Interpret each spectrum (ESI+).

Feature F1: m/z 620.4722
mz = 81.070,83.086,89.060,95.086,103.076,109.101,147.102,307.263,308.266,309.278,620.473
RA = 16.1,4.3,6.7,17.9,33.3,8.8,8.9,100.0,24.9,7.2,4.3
ion = C6H9+,C6H11+,-,C7H11+,C5H11O2+,C8H13+,C7H15O3+,C20H35O2+,-,C20H37O2+,precursor
-> C33H66NO9+; most likely C33H62O9 as [M+NH4]+. No structure assigned. Eluted at 8.3 min.
Chance of each structure for C33H62O9 [M+NH4]+: CCCCCC=CCC=CCCCCCCCC(=O)OCCOCCOCCOCCOCCOCCOCCOC (in silico): 0.13 | not listed: 0.87

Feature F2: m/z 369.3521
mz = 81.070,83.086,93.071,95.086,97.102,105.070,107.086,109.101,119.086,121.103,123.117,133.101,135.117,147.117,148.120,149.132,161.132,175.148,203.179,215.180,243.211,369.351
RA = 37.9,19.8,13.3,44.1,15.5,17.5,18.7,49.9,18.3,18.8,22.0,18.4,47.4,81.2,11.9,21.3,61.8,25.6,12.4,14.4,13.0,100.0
ion = C6H9+,C6H11+,C7H9+,C7H11+,C7H13+,C8H9+,C8H11+,C8H13+,C9H11+,-,C9H15+,C10H13+,C10H15+,C11H15+,-,C11H17+,C12H17+,C13H19+,C15H23+,C16H23+,C18H27+,precursor
-> The ion is C27H45+. Class: Steroids and steroid derivatives. Eluted at 10.5 min.

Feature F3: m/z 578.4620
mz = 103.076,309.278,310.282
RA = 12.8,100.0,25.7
ion = C5H11O2+,C20H37O2+,-
-> C31H64NO8+; most likely C31H60O8 as [M+NH4]+. No structure assigned. Class: Fatty Acyls. Eluted at 8.8 min.
Chance of each structure for C31H60O8 [M+NH4]+: CCCCCCCCC=CCCCCCCCC(=O)OCCOCCOCCOCCOCCOCCOC (in silico): 0.17 | not listed: 0.83

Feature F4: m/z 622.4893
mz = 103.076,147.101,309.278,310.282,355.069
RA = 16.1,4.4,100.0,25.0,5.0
ion = C5H11O2+,C7H15O3+,C20H37O2+,-,-
-> C33H68NO9+; most likely C33H64O9 as [M+NH4]+. No structure assigned. Class: Fatty Acyls. Eluted at 8.8 min.
Chance of each structure for C33H64O9 [M+NH4]+: CCCCCCCCC=CCCCCCCCC(=O)OCCOCCOCCOCCOCCOCCOCCOC (in silico): 0.17 | not listed: 0.83

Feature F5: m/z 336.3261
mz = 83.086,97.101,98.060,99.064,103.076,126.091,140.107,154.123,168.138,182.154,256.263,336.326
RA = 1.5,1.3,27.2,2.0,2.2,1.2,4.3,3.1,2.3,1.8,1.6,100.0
ion = C6H11+,C7H13+,C5H8NO+,-,-,C7H12NO+,C8H14NO+,C9H16NO+,C10H18NO+,C11H20NO+,C16H34NO+ loss of C6H8,precursor
-> C22H42NO+; most likely C22H41NO as [M+H]+. No structure assigned. Class: Pyrrolidines. Eluted at 9.0 min.

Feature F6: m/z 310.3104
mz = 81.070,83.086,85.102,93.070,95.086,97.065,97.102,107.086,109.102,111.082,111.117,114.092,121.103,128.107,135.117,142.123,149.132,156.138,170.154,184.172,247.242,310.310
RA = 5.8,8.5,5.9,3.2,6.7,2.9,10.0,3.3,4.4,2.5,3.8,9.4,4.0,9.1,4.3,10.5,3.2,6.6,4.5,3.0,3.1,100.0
ion = C6H9+,C6H11+,C6H13+,C7H9+,C7H11+,C6H9O+,C7H13+,C8H11+,C8H13+,-,C8H15+,C6H12NO+,-,C7H14NO+,C10H15+,C8H16NO+,C11H17+,C9H18NO+,C10H20NO+,-,C18H31+ loss of C2H9NO,precursor
-> C20H40NO+; most likely C20H39NO as [M+H]+. No structure assigned. Eluted at 8.3 min.

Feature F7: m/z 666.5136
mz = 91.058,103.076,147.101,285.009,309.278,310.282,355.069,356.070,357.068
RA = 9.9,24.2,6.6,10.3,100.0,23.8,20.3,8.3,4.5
ion = -,C5H11O2+,C7H15O3+,-,C20H37O2+,-,-,-,-
-> C35H72NO10+; most likely C35H68O10 as [M+NH4]+. No structure assigned. Class: Fatty Acyls. Eluted at 8.7 min.
Chance of each structure for C35H68O10 [M+NH4]+: CCCCCCCCC=CCCCCCCCC(=O)OCCOCCOCCOCCOCCOCCOCCOCCOC (in silico): 0.14 | not listed: 0.86

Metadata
Sample origin: Homo sapiens
Mass spectrometer: Q Exactive
Preparation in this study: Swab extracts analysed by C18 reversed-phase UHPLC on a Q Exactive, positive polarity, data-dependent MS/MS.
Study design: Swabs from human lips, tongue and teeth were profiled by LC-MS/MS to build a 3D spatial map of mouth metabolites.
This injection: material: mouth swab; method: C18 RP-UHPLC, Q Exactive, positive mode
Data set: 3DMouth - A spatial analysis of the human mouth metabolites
Tags: Human, Swab, Mouth, Teeth
